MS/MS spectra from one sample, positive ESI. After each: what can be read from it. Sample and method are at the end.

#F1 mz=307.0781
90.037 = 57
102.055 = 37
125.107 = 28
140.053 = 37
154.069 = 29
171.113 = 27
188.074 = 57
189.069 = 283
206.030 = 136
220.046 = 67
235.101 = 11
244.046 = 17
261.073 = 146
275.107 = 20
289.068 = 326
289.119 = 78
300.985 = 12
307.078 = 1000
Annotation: C11H19N2O4S2+; most likely C11H18N2O4S2 as [M+H]+. No structure assigned. Class: Carboxylic acids and derivatives. Eluted at 75 s.
Annotated peaks: 90.037 C3H8NS+ | 102.055 C4H8NO2+ | 125.107 C7H13N2+ | 140.053 C7H10NS+ | 154.069 C8H12NS+ | 171.113 C8H15N2O2+ | 188.074 C8H14NO2S+ | 189.069 C7H13N2O2S+ | 206.030 C7H12NO2S2+ | 220.046 C8H14NO2S2+ loss of C3H5NO2 | 244.046 C10H14NO2S2+ loss of CH5NO2 | 261.073 C10H17N2O2S2+ loss of CH2O2 | 275.107 C11H19N2O4S+ loss of S | 289.068 C11H17N2O3S2+ loss of H2O | 307.078 C11H19N2O4S2+ (precursor)

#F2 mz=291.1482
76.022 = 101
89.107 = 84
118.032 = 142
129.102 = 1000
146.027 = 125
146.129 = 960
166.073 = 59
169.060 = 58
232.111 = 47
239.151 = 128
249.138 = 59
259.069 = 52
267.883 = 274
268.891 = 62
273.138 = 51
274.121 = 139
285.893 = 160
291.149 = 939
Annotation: C11H23N4O3S+; most likely C11H22N4O3S as [M+H]+. No structure assigned. Eluted at 23 s.
Annotated peaks: 76.022 C2H6NS+ | 89.107 C4H13N2+ | 118.032 C4H8NOS+ | 129.102 C6H13N2O+ | 146.027 C5H8NO2S+ | 146.129 C6H16N3O+ | 169.060 C7H9N2O3+ | 232.111 C9H18N3O2S+ loss of C2H5NO | 239.151 C11H19N4O2+ loss of H4OS | 249.138 C9H21N4O2S+ loss of C2H2O | 273.138 C11H21N4O2S+ loss of H2O | 274.121 C11H20N3O3S+ loss of NH3 | 291.149 C11H23N4O3S+ (precursor)
Ranked candidates for C11H22N4O3S [M+H]+: CC(=O)NC(CS)C(=O)NCC(=O)NCCCCN (in silico) 0.16 | something else 0.84

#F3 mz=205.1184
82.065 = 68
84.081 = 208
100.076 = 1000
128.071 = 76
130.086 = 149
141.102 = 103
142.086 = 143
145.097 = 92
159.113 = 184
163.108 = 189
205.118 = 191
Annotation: C8H17N2O4+; most likely C8H16N2O4 as [M+H]+. No structure assigned. Eluted at 19 s.
Annotated peaks: 82.065 C5H8N+ | 84.081 C5H10N+ | 100.076 C5H10NO+ | 128.071 C6H10NO2+ loss of C2H7NO2 | 130.086 C6H12NO2+ loss of C2H5NO2 | 141.102 C7H13N2O+ loss of CH2O2 + H2O | 142.086 C7H12NO2+ loss of CH5NO2 | 145.097 C6H13N2O2+ loss of C2H4O2 | 159.113 C7H15N2O2+ loss of CH2O2 | 163.108 C6H15N2O3+ loss of C2H2O | 205.118 C8H17N2O4+ (precursor)
Ranked candidates for C8H16N2O4 [M+H]+: N(6)-acetyl-N(6)-hydroxy-lysine, CC(=O)N(O)CCCCC(N)C(=O)O 0.34 | something else 0.66

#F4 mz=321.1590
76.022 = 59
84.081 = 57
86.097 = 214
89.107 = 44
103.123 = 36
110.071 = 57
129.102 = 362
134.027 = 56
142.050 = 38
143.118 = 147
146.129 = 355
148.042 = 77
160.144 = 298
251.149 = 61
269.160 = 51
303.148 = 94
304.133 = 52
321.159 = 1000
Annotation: C12H25N4O4S+; most likely C12H24N4O4S as [M+H]+. No structure assigned. Eluted at 31 s.
Annotated peaks: 76.022 C2H6NS+ | 84.081 C5H10N+ | 86.097 C5H12N+ | 89.107 C4H13N2+ | 103.123 C5H15N2+ | 110.071 C5H8N3+ | 129.102 C6H13N2O+ | 134.027 C4H8NO2S+ | 142.050 C6H8NO3+ | 143.118 C7H15N2O+ | 146.129 C6H16N3O+ | 148.042 C5H10NO2S+ | 160.144 C7H18N3O+ | 251.149 C12H19N4O2+ loss of H6O2S | 269.160 C12H21N4O3+ loss of H4OS | 303.148 C12H23N4O3S+ loss of H2O | 304.133 C12H22N3O4S+ loss of NH3 | 321.159 C12H25N4O4S+ (precursor)
Ranked candidates for C12H24N4O4S [M+H]+: CC(O)C(NC(=O)CS)C(=O)NC(CCCCN)C(N)=O 0.12 | something else 0.88

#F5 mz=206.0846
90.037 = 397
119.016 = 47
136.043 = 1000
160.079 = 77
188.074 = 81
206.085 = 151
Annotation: C8H16NO3S+; most likely C8H15NO3S as [M+H]+. No structure assigned. Eluted at 99 s.
Annotated peaks: 90.037 C3H8NS+ | 119.016 C4H7O2S+ loss of C4H9NO | 136.043 C4H10NO2S+ loss of C4H6O | 160.079 C7H14NOS+ loss of CH2O2 | 188.074 C8H14NO2S+ loss of H2O | 206.085 C8H16NO3S+ (precursor)
Ranked candidates for C8H15NO3S [M+H]+: 2-(butanoylamino)-4-sulfanylbutanoic acid, CCCC(=O)NC(CCS)C(=O)O 0.43 | 2-(2-methylpropanoylamino)-4-sulfanylbutanoic acid, CC(C)C(=O)NC(CCS)C(=O)O 0.36 | something else 0.21

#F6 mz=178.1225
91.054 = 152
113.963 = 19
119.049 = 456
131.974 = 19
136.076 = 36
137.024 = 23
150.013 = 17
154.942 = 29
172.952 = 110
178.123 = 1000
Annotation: The ion is C11H16NO+. Eluted at 121 s.
Annotated peaks: 91.054 C7H7+ loss of C4H9NO | 119.049 C8H7O+ loss of C3H9N | 136.076 C8H10NO+ loss of C3H6 | 178.123 C11H16NO+ (precursor)
Ranked candidates for C11H16NO [M]+: (2-formylphenyl)methyl-trimethylazanium, C[N+](C)(C)Cc1ccccc1C=O 0.25 | [(E)-2-(4-hydroxyphenyl)ethenyl]-trimethylazanium, C[N+](C)(C)C=Cc1ccc(O)cc1 0.06 | trimethyl(phenacyl)azanium, C[N+](C)(C)CC(=O)c1ccccc1 0.05 | trimethyl-(4-methylbenzoyl)azanium, Cc1ccc(C(=O)[N+](C)(C)C)cc1 0.04 | something else 0.60

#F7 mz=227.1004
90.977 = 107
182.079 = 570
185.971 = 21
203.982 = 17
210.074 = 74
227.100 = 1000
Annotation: C8H16N2NaO4+; most likely C8H16N2O4 as [M+Na]+. No structure assigned. Eluted at 20 s.
Annotated peaks: 182.079 C7H13NNaO3+ loss of CH3NO | 210.074 C8H13NNaO4+ loss of NH3 | 227.100 C8H16N2NaO4+ (precursor)
Ranked candidates for C8H16N2O4 [M+Na]+: N(6)-acetyl-N(6)-hydroxy-lysine, CC(=O)N(O)CCCCC(N)C(=O)O 0.40 | 6-(acetyloxyamino)-2-aminohexanoic acid, CC(=O)ONCCCCC(N)C(=O)O 0.04 | something else 0.56

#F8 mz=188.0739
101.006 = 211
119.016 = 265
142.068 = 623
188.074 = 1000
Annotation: The ion is C8H14NO2S+. Eluted at 118 s.
Annotated peaks: 101.006 C4H5OS+ loss of C4H9NO | 119.016 C4H7O2S+ loss of C4H7N | 142.068 C7H12NS+ loss of CH2O2 | 188.074 C8H14NO2S+ (precursor)
Ranked candidates for C8H13NO2S [M+H]+: 4-methyl-2-propan-2-yl-5H-1,3-thiazole-4-carboxylic acid, CC(C)C1=NC(C)(C(=O)O)CS1 0.21 | CCCC1=NC(C)(C(=O)O)CS1 (in silico) 0.06 | something else 0.73

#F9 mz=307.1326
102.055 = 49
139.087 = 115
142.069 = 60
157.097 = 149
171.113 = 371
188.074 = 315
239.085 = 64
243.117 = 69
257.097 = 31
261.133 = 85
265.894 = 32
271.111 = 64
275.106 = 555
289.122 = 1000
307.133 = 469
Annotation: C12H23N2O5S+; most likely C12H22N2O5S as [M+H]+. No structure assigned. Eluted at 47 s.
Annotated peaks: 102.055 C4H8NO2+ | 139.087 C7H11N2O+ | 142.069 C7H12NS+ | 157.097 C7H13N2O2+ | 171.113 C8H15N2O2+ | 188.074 C8H14NO2S+ | 239.085 C11H15N2O2S+ loss of CH8O3 | 243.117 C11H19N2O2S+ loss of CH2O2 + H2O | 271.111 C12H19N2O3S+ loss of 2 H2O | 275.106 C11H19N2O4S+ loss of CH4O | 289.122 C12H21N2O4S+ loss of H2O | 307.133 C12H23N2O5S+ (precursor)

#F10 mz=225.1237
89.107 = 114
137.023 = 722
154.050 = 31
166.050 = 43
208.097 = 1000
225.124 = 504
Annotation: C11H17N2O3+; most likely C11H16N2O3 as [M+H]+. No structure assigned. Eluted at 97 s.
Annotated peaks: 89.107 C4H13N2+ | 137.023 C7H5O3+ loss of C4H12N2 | 166.050 C8H8NO3+ loss of C3H9N | 208.097 C11H14NO3+ loss of NH3 | 225.124 C11H17N2O3+ (precursor)
Ranked candidates for C11H16N2O3 [M+H]+: N-(4-aminobutyl)-2,5-dihydroxybenzamide, NCCCCNC(=O)c1cc(O)ccc1O 0.25 | N-(4-aminobutyl)-2,4-dihydroxybenzamide, NCCCCNC(=O)c1ccc(O)cc1O (in silico) 0.05 | Aminochelin, NCCCCNC(=O)c1cccc(O)c1O 0.04 | something else 0.66

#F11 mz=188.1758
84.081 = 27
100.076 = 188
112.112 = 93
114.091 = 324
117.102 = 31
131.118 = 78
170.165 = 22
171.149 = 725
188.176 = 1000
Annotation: [M+H]+ of N8-Acetylspermidine (C9H21N3O); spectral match. CC(O)=NCCCCNCCCN. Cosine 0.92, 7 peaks. Eluted at 20 s.
Annotated peaks: 100.076 C5H10NO+ loss of C4H12N2 | 112.112 C7H14N+ loss of C2H8N2O | 114.091 C6H12NO+ loss of C3H10N2 | 117.102 C5H13N2O+ loss of C4H9N | 131.118 C6H15N2O+ loss of C3H7N | 170.165 C9H20N3+ loss of H2O | 171.149 C9H19N2O+ loss of NH3 | 188.176 C9H22N3O+ (precursor)

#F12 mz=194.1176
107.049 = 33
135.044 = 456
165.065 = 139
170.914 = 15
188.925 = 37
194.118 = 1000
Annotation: The ion is C11H16NO2+. Eluted at 41 s.
Annotated peaks: 107.049 C7H7O+ loss of C4H9NO | 135.044 C8H7O2+ loss of C3H9N | 194.118 C11H16NO2+ (precursor)

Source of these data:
Organism or sample type: Escherichia coli
Instrument: Q Exactive
Preparation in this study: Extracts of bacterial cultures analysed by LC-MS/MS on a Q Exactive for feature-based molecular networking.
Run details: strain: Nissle
Dataset: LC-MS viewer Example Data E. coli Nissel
Tags: LC-MS viewer, Feature-based Molecular Networking, Metabolomics, Test Data, KO Mutant, E. coli Nissel
Accession: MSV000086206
